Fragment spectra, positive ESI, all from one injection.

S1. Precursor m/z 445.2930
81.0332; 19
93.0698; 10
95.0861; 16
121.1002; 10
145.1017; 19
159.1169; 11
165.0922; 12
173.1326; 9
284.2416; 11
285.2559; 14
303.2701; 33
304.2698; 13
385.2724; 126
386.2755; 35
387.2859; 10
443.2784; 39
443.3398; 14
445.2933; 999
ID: C25H42NaO5+; most likely C25H42O5 as [M+Na]+. No structure assigned. tR 428 s.
Peak formulas, by exact mass: 445.2933 C25H42NaO5+ (precursor); 387.2859 C23H40NaO3+ (loss of C2H2O2); 385.2724 C23H38NaO3+ (loss of C2H4O2); 303.2701 C21H35O+; 173.1326 C13H17+; 159.1169 C12H15+; 145.1017 C11H13+; 95.0861 C7H11+; 93.0698 C7H9+; 81.0332 C5H5O+

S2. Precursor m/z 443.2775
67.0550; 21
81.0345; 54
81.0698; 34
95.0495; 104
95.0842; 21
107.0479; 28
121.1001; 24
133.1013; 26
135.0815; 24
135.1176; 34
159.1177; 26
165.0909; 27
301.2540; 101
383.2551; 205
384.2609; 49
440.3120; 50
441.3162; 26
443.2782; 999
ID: C25H40NaO5+; most likely C25H40O5 as [M+Na]+. No structure assigned. tR 420 s.
Peak formulas, by exact mass: 443.2782 C25H40NaO5+ (precursor); 383.2551 C23H36NaO3+ (loss of C2H4O2); 301.2540 C21H33O+; 165.0909 C10H13O2+; 159.1177 C12H15+; 135.1176 C10H15+; 135.0815 C9H11O+; 133.1013 C10H13+; 95.0495 C6H7O+; 81.0698 C6H9+; 81.0345 C5H5O+; 67.0550 C5H7+

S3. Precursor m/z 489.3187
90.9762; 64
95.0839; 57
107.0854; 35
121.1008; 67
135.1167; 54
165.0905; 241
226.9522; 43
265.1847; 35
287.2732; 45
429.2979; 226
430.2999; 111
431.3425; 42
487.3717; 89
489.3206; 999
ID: C27H46NaO6+; most likely C27H46O6 as [M+Na]+. No structure assigned. tR 444 s.
Peak formulas, by exact mass: 489.3206 C27H46NaO6+ (precursor); 429.2979 C25H42NaO4+ (loss of C2H4O2); 287.2732 C21H35+; 165.0905 C10H13O2+; 135.1167 C10H15+; 121.1008 C9H13+; 107.0854 C8H11+
Ranked candidates for C27H46O6 [M+Na]+: 0.09 CC(=O)OCCC(CCCC1(C)C(C)CCC2(C)C(COC(C)=O)CCCC12)COC(C)=O (in silico); 0.04 CC(=O)OCCCC(CCC1(C)C(C)CCC2(C)C(COC(C)=O)CCCC12)COC(C)=O (in silico); 0.87 not listed

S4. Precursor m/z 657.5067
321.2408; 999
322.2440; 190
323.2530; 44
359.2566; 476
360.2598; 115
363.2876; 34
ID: C39H70NaO6+; most likely C39H70O6 as [M+Na]+. No structure assigned. tR 370 s.

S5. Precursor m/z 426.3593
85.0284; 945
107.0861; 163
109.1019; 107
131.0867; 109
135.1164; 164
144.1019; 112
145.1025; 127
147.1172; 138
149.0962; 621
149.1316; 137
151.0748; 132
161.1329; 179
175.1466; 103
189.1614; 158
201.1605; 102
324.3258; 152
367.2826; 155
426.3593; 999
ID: acylcarnitine; CAR 18:1; C25H47NO4; [M+H]+. tR 358 s.
Peak formulas, by exact mass: 426.3593 C25H48NO4+ (precursor); 367.2826 C22H39O4+ (loss of C3H9N); 324.3258 C21H42NO+; 161.1329 C12H17+; 151.0748 C9H11O2+; 149.1316 C11H17+; 149.0962 C10H13O+; 147.1172 C11H15+; 144.1019 C7H14NO2+; 135.1164 C10H15+; 109.1019 C8H13+; 107.0861 C8H11+; 85.0284 C4H5O2+

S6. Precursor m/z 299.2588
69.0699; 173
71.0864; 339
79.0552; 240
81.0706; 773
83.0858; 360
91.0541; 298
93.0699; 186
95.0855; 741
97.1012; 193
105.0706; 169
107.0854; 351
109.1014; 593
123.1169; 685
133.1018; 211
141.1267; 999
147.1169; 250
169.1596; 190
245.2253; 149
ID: Composition C18H35O3+; not identified further. tR 371 s.
Peak formulas, by exact mass: 245.2253 C18H29+ (loss of 3 H2O); 169.1596 C11H21O+; 147.1169 C11H15+; 141.1267 C9H17O+; 133.1018 C10H13+; 123.1169 C9H15+; 109.1014 C8H13+; 107.0854 C8H11+; 105.0706 C8H9+; 97.1012 C7H13+; 95.0855 C7H11+; 93.0699 C7H9+; 91.0541 C7H7+; 83.0858 C6H11+; 81.0706 C6H9+; 79.0552 C6H7+; 71.0864 C5H11+; 69.0699 C5H9+

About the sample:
Sample origin: Homo sapiens
MS platform: maXis
Sample: material: homogenized human fecal material; method: positive polarity, maXis Q-TOF
Study: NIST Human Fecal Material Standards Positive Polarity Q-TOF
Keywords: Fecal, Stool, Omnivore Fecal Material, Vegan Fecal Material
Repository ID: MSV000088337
